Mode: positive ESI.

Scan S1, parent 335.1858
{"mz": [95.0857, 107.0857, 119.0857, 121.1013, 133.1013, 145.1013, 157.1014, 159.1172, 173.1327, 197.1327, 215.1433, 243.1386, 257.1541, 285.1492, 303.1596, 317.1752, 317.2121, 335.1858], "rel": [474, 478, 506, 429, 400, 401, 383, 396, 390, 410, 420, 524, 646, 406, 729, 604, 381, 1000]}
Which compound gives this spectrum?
Composition C19H27O5+; not identified further. tR 531 s.
Peaks: 335.1858 = precursor; 317.1752 = C19H25O4+; 303.1596 = C18H23O4+; 285.1492 = C18H21O3+; 257.1541 = C17H21O2+; 243.1386 = C16H19O2+; 215.1433 = C15H19O+; 197.1327 = C15H17+; 173.1327 = C13H17+; 159.1172 = C12H15+; 157.1014 = C12H13+; 145.1013 = C11H13+; 133.1013 = C10H13+; 121.1013 = C9H13+; 119.0857 = C9H11+; 107.0857 = C8H11+; 95.0857 = C7H11+

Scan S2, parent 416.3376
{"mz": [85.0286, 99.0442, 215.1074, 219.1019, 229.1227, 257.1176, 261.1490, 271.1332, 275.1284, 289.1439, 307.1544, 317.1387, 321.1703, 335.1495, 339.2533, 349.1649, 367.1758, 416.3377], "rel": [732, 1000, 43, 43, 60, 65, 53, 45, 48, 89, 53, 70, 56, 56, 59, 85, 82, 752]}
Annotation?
Composition C23H46NO5+; not identified further. tR 517 s.
Peaks: 416.3377 = precursor; 339.2533 = C20H35O4+; 99.0442 = C5H7O2+; 85.0286 = C4H5O2+

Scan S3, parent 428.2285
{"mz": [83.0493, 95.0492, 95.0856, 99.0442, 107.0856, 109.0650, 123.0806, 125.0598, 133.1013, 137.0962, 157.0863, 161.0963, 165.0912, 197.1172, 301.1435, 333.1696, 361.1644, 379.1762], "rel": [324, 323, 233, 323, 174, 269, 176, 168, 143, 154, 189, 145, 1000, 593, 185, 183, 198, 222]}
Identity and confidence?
Likely formula C21H30O8 ([M+NH4]+, ion C21H34NO8+). tR 516 s.
Peaks: 379.1762 = C20H27O7+; 361.1644 = C20H25O6+; 333.1696 = C19H25O5+; 301.1435 = C18H21O4+; 197.1172 = C11H17O3+; 165.0912 = C10H13O2+; 161.0963 = C11H13O+; 157.0863 = C8H13O3+; 137.0962 = C9H13O+; 133.1013 = C10H13+; 125.0598 = C7H9O2+; 123.0806 = C8H11O+; 109.0650 = C7H9O+; 107.0856 = C8H11+; 99.0442 = C5H7O2+; 95.0856 = C7H11+; 95.0492 = C6H7O+; 83.0493 = C5H7O+

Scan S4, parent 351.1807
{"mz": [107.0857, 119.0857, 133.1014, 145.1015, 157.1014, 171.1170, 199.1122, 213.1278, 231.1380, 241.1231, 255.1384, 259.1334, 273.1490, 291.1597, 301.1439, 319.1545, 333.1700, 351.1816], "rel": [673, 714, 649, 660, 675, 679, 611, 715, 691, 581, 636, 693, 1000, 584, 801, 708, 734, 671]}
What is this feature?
Composition C19H27O6+; not identified further. tR 510 s.
Peaks: 351.1816 = precursor; 333.1700 = C19H25O5+; 319.1545 = C18H23O5+; 301.1439 = C18H21O4+; 291.1597 = C17H23O4+; 273.1490 = C17H21O3+; 259.1334 = C16H19O3+; 255.1384 = C17H19O2+; 241.1231 = C16H17O2+; 231.1380 = C15H19O2+; 213.1278 = C15H17O+; 199.1122 = C14H15O+; 171.1170 = C13H15+; 157.1014 = C12H13+; 145.1015 = C11H13+; 133.1014 = C10H13+; 119.0857 = C9H11+; 107.0857 = C8H11+

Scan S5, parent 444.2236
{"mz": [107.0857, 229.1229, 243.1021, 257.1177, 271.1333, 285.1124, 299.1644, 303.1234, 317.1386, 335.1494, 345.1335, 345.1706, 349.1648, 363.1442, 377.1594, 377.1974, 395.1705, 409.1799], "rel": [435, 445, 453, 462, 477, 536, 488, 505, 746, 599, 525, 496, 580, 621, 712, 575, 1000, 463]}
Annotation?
Likely formula C21H30O9 ([M+NH4]+, ion C21H34NO9+). tR 520 s.
Peaks: 395.1705 = C20H27O8+; 377.1594 = C20H25O7+; 363.1442 = C19H23O7+; 349.1648 = C19H25O6+; 345.1706 = C20H25O5+; 345.1335 = C19H21O6+; 335.1494 = C18H23O6+; 317.1386 = C18H21O5+; 299.1644 = C19H23O3+; 243.1021 = C15H15O3+; 229.1229 = C15H17O2+; 107.0857 = C8H11+

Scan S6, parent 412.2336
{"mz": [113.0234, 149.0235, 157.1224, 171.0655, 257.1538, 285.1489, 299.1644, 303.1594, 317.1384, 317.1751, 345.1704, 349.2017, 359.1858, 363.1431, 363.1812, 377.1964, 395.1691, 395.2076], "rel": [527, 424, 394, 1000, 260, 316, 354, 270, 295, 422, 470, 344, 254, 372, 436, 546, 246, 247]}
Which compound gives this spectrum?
Likely formula C21H30O7 ([M+NH4]+, ion C21H34NO7+). tR 511 s.
Peaks: 395.2076 = C21H31O7+; 377.1964 = C21H29O6+; 363.1812 = C20H27O6+; 359.1858 = C21H27O5+; 349.2017 = C20H29O5+; 345.1704 = C20H25O5+; 317.1751 = C19H25O4+; 317.1384 = C18H21O5+; 303.1594 = C18H23O4+; 299.1644 = C19H23O3+; 285.1489 = C18H21O3+; 171.0655 = C8H11O4+; 157.1224 = C9H17O2+; 149.0235 = C8H5O3+; 113.0234 = C5H5O3+

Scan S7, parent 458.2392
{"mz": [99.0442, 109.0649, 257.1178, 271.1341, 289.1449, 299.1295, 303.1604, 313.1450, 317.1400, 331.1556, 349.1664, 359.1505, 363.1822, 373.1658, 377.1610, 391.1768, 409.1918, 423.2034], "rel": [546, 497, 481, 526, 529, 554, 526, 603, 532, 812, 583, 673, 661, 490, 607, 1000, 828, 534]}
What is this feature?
Likely formula C22H32O9 ([M+NH4]+, ion C22H36NO9+). tR 514 s.
Peaks: 391.1768 = C21H27O7+; 377.1610 = C20H25O7+; 373.1658 = C21H25O6+; 359.1505 = C20H23O6+; 109.0649 = C7H9O+; 99.0442 = C5H7O2+

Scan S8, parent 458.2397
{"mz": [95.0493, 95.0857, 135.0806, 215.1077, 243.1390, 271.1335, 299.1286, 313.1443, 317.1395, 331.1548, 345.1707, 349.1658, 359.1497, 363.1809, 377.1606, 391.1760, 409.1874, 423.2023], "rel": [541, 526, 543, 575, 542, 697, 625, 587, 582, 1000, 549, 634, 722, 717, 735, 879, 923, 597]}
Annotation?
Likely formula C22H32O9 ([M+NH4]+, ion C22H36NO9+). tR 524 s.
Peaks: 423.2023 = C22H31O8+; 409.1874 = C21H29O8+; 391.1760 = C21H27O7+; 377.1606 = C20H25O7+; 363.1809 = C20H27O6+; 359.1497 = C20H23O6+; 349.1658 = C19H25O6+; 345.1707 = C20H25O5+; 331.1548 = C19H23O5+; 313.1443 = C19H21O4+; 243.1390 = C16H19O2+; 215.1077 = C14H15O2+; 135.0806 = C9H11O+; 95.0857 = C7H11+; 95.0493 = C6H7O+

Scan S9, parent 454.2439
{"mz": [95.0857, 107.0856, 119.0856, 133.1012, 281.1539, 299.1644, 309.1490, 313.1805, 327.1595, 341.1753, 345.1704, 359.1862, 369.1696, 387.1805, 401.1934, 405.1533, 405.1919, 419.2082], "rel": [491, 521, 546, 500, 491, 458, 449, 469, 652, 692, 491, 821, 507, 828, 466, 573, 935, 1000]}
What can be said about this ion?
Likely formula C23H32O8 ([M+NH4]+, ion C23H36NO8+). Likely class: Prenol lipids. tR 520 s.
Peaks: 419.2082 = C23H31O7+; 405.1919 = C22H29O7+; 387.1805 = C22H27O6+; 369.1696 = C22H25O5+; 359.1862 = C21H27O5+; 345.1704 = C20H25O5+; 341.1753 = C21H25O4+; 327.1595 = C20H23O4+; 313.1805 = C20H25O3+; 309.1490 = C20H21O3+; 133.1012 = C10H13+; 119.0856 = C9H11+; 107.0856 = C8H11+; 95.0857 = C7H11+

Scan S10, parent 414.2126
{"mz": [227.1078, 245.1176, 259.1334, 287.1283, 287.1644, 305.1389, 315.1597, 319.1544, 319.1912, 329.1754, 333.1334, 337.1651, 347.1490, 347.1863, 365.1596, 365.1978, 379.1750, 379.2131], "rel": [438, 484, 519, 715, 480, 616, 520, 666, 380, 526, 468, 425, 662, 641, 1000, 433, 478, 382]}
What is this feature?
Likely formula C20H28O8 ([M+NH4]+, ion C20H32NO8+). tR 532 s.
Peaks: 379.1750 = C20H27O7+; 365.1596 = C19H25O7+; 347.1490 = C19H23O6+; 337.1651 = C18H25O6+; 333.1334 = C18H21O6+; 319.1912 = C19H27O4+; 319.1544 = C18H23O5+; 315.1597 = C19H23O4+; 305.1389 = C17H21O5+; 287.1644 = C18H23O3+; 287.1283 = C17H19O4+; 227.1078 = C15H15O2+

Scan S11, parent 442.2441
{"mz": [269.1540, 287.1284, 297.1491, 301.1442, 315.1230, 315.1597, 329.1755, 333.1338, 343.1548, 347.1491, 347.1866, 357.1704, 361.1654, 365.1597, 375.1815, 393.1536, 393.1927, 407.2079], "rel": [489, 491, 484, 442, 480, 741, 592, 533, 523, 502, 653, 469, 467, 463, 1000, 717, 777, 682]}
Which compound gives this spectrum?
Likely formula C22H32O8 ([M+NH4]+, ion C22H36NO8+). tR 509 s.
Peaks: 407.2079 = C22H31O7+; 375.1815 = C21H27O6+; 365.1597 = C19H25O7+; 361.1654 = C20H25O6+; 357.1704 = C21H25O5+; 347.1866 = C20H27O5+; 347.1491 = C19H23O6+; 343.1548 = C20H23O5+; 329.1755 = C20H25O4+; 315.1597 = C19H23O4+; 297.1491 = C19H21O3+

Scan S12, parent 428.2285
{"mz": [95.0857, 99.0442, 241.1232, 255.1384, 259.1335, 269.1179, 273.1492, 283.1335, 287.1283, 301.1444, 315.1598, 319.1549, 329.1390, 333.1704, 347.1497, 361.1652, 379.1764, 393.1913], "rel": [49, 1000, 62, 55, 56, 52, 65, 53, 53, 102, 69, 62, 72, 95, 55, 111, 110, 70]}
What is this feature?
Likely formula C21H30O8 ([M+NH4]+, ion C21H34NO8+). tR 522 s.
Peaks: 393.1913 = C21H29O7+; 379.1764 = C20H27O7+; 361.1652 = C20H25O6+; 347.1497 = C19H23O6+; 333.1704 = C19H25O5+; 329.1390 = C19H21O5+; 319.1549 = C18H23O5+; 315.1598 = C19H23O4+; 301.1444 = C18H21O4+; 283.1335 = C18H19O3+; 99.0442 = C5H7O2+; 95.0857 = C7H11+

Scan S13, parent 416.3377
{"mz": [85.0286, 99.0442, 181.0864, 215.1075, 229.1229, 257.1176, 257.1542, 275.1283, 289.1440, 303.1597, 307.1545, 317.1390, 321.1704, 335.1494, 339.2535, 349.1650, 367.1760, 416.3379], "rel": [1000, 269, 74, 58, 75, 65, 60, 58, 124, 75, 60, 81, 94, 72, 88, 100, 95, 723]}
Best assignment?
Composition C23H46NO5+; not identified further. tR 529 s.
Peaks: 416.3379 = precursor; 339.2535 = C20H35O4+; 181.0864 = C10H13O3+; 99.0442 = C5H7O2+; 85.0286 = C4H5O2+

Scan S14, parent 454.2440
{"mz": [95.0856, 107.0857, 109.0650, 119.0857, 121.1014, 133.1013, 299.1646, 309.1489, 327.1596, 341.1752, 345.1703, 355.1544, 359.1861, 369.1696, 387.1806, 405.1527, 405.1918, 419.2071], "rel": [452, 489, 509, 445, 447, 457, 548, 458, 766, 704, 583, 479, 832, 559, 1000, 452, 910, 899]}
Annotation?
Likely formula C23H32O8 ([M+NH4]+, ion C23H36NO8+). tR 525 s.
Peaks: 419.2071 = C23H31O7+; 405.1918 = C22H29O7+; 387.1806 = C22H27O6+; 369.1696 = C22H25O5+; 359.1861 = C21H27O5+; 355.1544 = C21H23O5+; 345.1703 = C20H25O5+; 341.1752 = C21H25O4+; 327.1596 = C20H23O4+; 309.1489 = C20H21O3+; 133.1013 = C10H13+; 121.1014 = C9H13+; 119.0857 = C9H11+; 109.0650 = C7H9O+; 107.0857 = C8H11+; 95.0856 = C7H11+

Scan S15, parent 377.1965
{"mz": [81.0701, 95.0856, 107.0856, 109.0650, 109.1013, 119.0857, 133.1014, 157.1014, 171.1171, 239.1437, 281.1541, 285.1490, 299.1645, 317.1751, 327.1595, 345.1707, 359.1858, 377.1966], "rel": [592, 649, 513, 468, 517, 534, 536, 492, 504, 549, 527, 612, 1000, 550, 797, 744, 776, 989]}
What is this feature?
Composition C21H29O6+; not identified further. Likely class: Prenol lipids. tR 527 s.
Peaks: 377.1966 = precursor; 359.1858 = C21H27O5+; 345.1707 = C20H25O5+; 327.1595 = C20H23O4+; 317.1751 = C19H25O4+; 299.1645 = C19H23O3+; 285.1490 = C18H21O3+; 281.1541 = C19H21O2+; 239.1437 = C17H19O+; 171.1171 = C13H15+; 157.1014 = C12H13+; 133.1014 = C10H13+; 119.0857 = C9H11+; 109.1013 = C8H13+; 109.0650 = C7H9O+; 107.0856 = C8H11+; 95.0856 = C7H11+; 81.0701 = C6H9+

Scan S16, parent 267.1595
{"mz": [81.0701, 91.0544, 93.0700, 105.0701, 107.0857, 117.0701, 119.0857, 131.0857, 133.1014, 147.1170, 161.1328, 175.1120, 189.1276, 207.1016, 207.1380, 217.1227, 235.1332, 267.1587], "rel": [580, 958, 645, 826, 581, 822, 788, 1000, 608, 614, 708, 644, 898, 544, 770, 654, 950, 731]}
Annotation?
Composition C15H23O4+; not identified further. tR 530 s.
Peaks: 267.1587 = precursor; 235.1332 = C14H19O3+; 217.1227 = C14H17O2+; 207.1380 = C13H19O2+; 207.1016 = C12H15O3+; 189.1276 = C13H17O+; 175.1120 = C12H15O+; 161.1328 = C12H17+; 147.1170 = C11H15+; 133.1014 = C10H13+; 131.0857 = C10H11+; 119.0857 = C9H11+; 117.0701 = C9H9+; 107.0857 = C8H11+; 105.0701 = C8H9+; 93.0700 = C7H9+; 91.0544 = C7H7+; 81.0701 = C6H9+

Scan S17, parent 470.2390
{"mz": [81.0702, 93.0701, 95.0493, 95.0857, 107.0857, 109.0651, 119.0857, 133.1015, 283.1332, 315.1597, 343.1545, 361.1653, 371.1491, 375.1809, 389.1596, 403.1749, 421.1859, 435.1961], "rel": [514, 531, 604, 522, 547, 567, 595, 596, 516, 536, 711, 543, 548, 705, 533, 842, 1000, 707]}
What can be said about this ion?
Likely formula C23H32O9 ([M+NH4]+, ion C23H36NO9+). tR 529 s.
Peaks: 421.1859 = C22H29O8+; 403.1749 = C22H27O7+; 389.1596 = C21H25O7+; 375.1809 = C21H27O6+; 371.1491 = C21H23O6+; 361.1653 = C20H25O6+; 343.1545 = C20H23O5+; 133.1015 = C10H13+; 119.0857 = C9H11+; 109.0651 = C7H9O+; 107.0857 = C8H11+; 95.0857 = C7H11+; 95.0493 = C6H7O+; 93.0701 = C7H9+; 81.0702 = C6H9+

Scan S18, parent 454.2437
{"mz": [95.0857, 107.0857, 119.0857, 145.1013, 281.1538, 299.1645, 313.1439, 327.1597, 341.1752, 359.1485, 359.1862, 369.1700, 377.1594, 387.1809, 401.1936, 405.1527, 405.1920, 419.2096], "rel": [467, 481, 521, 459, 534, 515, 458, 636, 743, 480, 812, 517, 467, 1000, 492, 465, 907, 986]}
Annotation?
Likely formula C23H32O8 ([M+NH4]+, ion C23H36NO8+). Likely class: Prenol lipids. tR 511 s.
Peaks: 405.1920 = C22H29O7+; 387.1809 = C22H27O6+; 377.1594 = C20H25O7+; 369.1700 = C22H25O5+; 359.1862 = C21H27O5+; 359.1485 = C20H23O6+; 341.1752 = C21H25O4+; 327.1597 = C20H23O4+; 145.1013 = C11H13+; 119.0857 = C9H11+; 107.0857 = C8H11+; 95.0857 = C7H11+

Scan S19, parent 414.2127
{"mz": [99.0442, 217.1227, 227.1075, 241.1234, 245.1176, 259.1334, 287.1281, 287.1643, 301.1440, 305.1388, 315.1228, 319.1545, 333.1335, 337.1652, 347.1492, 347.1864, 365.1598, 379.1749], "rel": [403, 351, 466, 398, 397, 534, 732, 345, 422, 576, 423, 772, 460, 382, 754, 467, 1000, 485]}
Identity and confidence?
Likely formula C20H28O8 ([M+NH4]+, ion C20H32NO8+). tR 511 s.
Peaks: 379.1749 = C20H27O7+; 365.1598 = C19H25O7+; 347.1492 = C19H23O6+; 337.1652 = C18H25O6+; 333.1335 = C18H21O6+; 319.1545 = C18H23O5+; 315.1228 = C18H19O5+; 305.1388 = C17H21O5+; 301.1440 = C18H21O4+; 287.1643 = C18H23O3+; 287.1281 = C17H19O4+; 227.1075 = C15H15O2+; 217.1227 = C14H17O2+; 99.0442 = C5H7O2+

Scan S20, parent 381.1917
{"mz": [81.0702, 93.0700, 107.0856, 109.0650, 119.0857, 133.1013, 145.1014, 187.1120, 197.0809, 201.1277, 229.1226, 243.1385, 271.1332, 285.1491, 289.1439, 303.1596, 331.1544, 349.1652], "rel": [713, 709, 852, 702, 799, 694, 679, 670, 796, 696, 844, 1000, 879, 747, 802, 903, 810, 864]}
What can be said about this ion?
Likely formula C20H28O7 ([M+H]+, ion C20H29O7+). tR 526 s.
Peaks: 349.1652 = C19H25O6+; 331.1544 = C19H23O5+; 303.1596 = C18H23O4+; 289.1439 = C17H21O4+; 285.1491 = C18H21O3+; 271.1332 = C17H19O3+; 243.1385 = C16H19O2+; 229.1226 = C15H17O2+; 201.1277 = C14H17O+; 197.0809 = C10H13O4+; 187.1120 = C13H15O+; 145.1014 = C11H13+; 133.1013 = C10H13+; 119.0857 = C9H11+; 109.0650 = C7H9O+; 107.0856 = C8H11+; 93.0700 = C7H9+; 81.0702 = C6H9+

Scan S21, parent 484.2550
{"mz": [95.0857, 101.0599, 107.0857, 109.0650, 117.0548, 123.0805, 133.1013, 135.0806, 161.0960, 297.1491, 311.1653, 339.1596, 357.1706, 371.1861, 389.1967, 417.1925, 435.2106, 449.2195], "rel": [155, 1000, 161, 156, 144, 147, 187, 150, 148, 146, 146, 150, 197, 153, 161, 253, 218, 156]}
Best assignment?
Likely formula C24H34O9 ([M+NH4]+, ion C24H38NO9+). tR 532 s.
Peaks: 417.1925 = C23H29O7+; 389.1967 = C22H29O6+; 371.1861 = C22H27O5+; 357.1706 = C21H25O5+; 339.1596 = C21H23O4+; 161.0960 = C11H13O+; 135.0806 = C9H11O+; 133.1013 = C10H13+; 123.0805 = C8H11O+; 117.0548 = C5H9O3+; 109.0650 = C7H9O+; 107.0857 = C8H11+; 101.0599 = C5H9O2+; 95.0857 = C7H11+

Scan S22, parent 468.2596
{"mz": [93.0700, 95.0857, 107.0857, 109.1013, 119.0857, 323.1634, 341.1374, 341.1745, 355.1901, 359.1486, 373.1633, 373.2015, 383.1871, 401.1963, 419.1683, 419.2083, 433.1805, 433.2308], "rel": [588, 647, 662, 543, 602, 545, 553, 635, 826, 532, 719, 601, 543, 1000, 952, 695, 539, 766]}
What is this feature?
Likely formula C24H34O8 ([M+NH4]+, ion C24H38NO8+). tR 522 s.
Peaks: 419.2083 = C23H31O7+; 401.1963 = C23H29O6+; 383.1871 = C23H27O5+; 373.2015 = C22H29O5+; 355.1901 = C22H27O4+; 341.1745 = C21H25O4+; 119.0857 = C9H11+; 109.1013 = C8H13+; 107.0857 = C8H11+; 95.0857 = C7H11+; 93.0700 = C7H9+

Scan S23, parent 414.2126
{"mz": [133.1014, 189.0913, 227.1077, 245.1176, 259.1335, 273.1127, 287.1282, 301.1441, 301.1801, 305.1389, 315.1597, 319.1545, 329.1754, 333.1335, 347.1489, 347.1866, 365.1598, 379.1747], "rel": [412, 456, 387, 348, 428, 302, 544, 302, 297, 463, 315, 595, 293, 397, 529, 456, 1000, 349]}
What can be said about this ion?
Likely formula C20H28O8 ([M+NH4]+, ion C20H32NO8+). tR 526 s.
Peaks: 379.1747 = C20H27O7+; 365.1598 = C19H25O7+; 347.1489 = C19H23O6+; 333.1335 = C18H21O6+; 319.1545 = C18H23O5+; 315.1597 = C19H23O4+; 305.1389 = C17H21O5+; 301.1801 = C19H25O3+; 301.1441 = C18H21O4+; 287.1282 = C17H19O4+; 227.1077 = C15H15O2+; 189.0913 = C12H13O2+; 133.1014 = C10H13+

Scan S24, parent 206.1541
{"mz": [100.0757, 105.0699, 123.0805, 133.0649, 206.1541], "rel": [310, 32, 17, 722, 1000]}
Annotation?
Likely formula C13H19NO ([M+H]+, ion C13H20NO+). Likely class: Benzene and substituted derivatives. tR 513 s.
Peaks: 206.1541 = precursor; 133.0649 = C9H9O+; 105.0699 = C8H9+; 100.0757 = C5H10NO+

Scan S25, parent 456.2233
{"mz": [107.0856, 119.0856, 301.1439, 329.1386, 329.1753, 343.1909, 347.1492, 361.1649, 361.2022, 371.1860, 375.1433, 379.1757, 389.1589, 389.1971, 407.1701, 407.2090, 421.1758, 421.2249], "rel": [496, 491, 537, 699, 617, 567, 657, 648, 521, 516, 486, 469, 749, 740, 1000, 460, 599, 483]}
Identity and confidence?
Likely formula C22H30O9 ([M+NH4]+, ion C22H34NO9+). tR 518 s.
Peaks: 407.1701 = C21H27O8+; 389.1589 = C21H25O7+; 379.1757 = C20H27O7+; 375.1433 = C20H23O7+; 361.2022 = C21H29O5+; 361.1649 = C20H25O6+; 347.1492 = C19H23O6+; 343.1909 = C21H27O4+; 329.1753 = C20H25O4+; 329.1386 = C19H21O5+; 119.0856 = C9H11+; 107.0856 = C8H11+

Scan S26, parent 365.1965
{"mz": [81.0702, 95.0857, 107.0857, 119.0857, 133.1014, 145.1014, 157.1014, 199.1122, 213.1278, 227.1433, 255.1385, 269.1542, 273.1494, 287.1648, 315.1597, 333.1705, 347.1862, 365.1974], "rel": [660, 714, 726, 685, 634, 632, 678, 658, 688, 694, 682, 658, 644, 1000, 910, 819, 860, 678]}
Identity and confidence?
Composition C20H29O6+; not identified further. tR 530 s.
Peaks: 365.1974 = precursor; 347.1862 = C20H27O5+; 333.1705 = C19H25O5+; 315.1597 = C19H23O4+; 287.1648 = C18H23O3+; 273.1494 = C17H21O3+; 269.1542 = C18H21O2+; 255.1385 = C17H19O2+; 227.1433 = C16H19O+; 213.1278 = C15H17O+; 199.1122 = C14H15O+; 157.1014 = C12H13+; 145.1014 = C11H13+; 133.1014 = C10H13+; 119.0857 = C9H11+; 107.0857 = C8H11+; 95.0857 = C7H11+; 81.0702 = C6H9+

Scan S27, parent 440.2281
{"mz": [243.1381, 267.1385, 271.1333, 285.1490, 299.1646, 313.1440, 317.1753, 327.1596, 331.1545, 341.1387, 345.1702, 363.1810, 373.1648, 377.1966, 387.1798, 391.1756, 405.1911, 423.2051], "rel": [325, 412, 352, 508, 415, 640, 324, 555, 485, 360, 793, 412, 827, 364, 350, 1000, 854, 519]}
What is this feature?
Likely formula C22H30O8 ([M+NH4]+, ion C22H34NO8+). tR 509 s.
Peaks: 405.1911 = C22H29O7+; 391.1756 = C21H27O7+; 387.1798 = C22H27O6+; 377.1966 = C21H29O6+; 373.1648 = C21H25O6+; 363.1810 = C20H27O6+; 345.1702 = C20H25O5+; 341.1387 = C20H21O5+; 331.1545 = C19H23O5+; 327.1596 = C20H23O4+; 317.1753 = C19H25O4+; 313.1440 = C19H21O4+; 299.1646 = C19H23O3+; 243.1381 = C16H19O2+

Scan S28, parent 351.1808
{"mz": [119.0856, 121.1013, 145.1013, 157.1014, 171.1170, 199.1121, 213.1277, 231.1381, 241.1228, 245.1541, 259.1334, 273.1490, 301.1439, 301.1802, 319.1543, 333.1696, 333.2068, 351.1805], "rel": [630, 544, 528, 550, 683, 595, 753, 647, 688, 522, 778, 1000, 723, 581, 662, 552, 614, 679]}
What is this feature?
Composition C19H27O6+; not identified further. tR 529 s.
Peaks: 351.1805 = precursor; 333.1696 = C19H25O5+; 319.1543 = C18H23O5+; 301.1439 = C18H21O4+; 273.1490 = C17H21O3+; 259.1334 = C16H19O3+; 245.1541 = C16H21O2+; 241.1228 = C16H17O2+; 231.1381 = C15H19O2+; 213.1277 = C15H17O+; 199.1121 = C14H15O+; 171.1170 = C13H15+; 157.1014 = C12H13+; 145.1013 = C11H13+; 121.1013 = C9H13+; 119.0856 = C9H11+

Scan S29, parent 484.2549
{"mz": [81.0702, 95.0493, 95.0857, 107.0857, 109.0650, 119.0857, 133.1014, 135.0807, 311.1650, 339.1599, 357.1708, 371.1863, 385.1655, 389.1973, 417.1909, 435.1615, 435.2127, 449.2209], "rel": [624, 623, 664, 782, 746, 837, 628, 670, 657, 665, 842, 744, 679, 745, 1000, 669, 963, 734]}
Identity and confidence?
Likely formula C24H34O9 ([M+NH4]+, ion C24H38NO9+). tR 526 s.
Peaks: 417.1909 = C23H29O7+; 389.1973 = C22H29O6+; 385.1655 = C22H25O6+; 371.1863 = C22H27O5+; 357.1708 = C21H25O5+; 339.1599 = C21H23O4+; 135.0807 = C9H11O+; 133.1014 = C10H13+; 119.0857 = C9H11+; 109.0650 = C7H9O+; 107.0857 = C8H11+; 95.0857 = C7H11+; 95.0493 = C6H7O+; 81.0702 = C6H9+

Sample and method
Source given for the study: environmental samples
Acquired on: Q Exactive
Study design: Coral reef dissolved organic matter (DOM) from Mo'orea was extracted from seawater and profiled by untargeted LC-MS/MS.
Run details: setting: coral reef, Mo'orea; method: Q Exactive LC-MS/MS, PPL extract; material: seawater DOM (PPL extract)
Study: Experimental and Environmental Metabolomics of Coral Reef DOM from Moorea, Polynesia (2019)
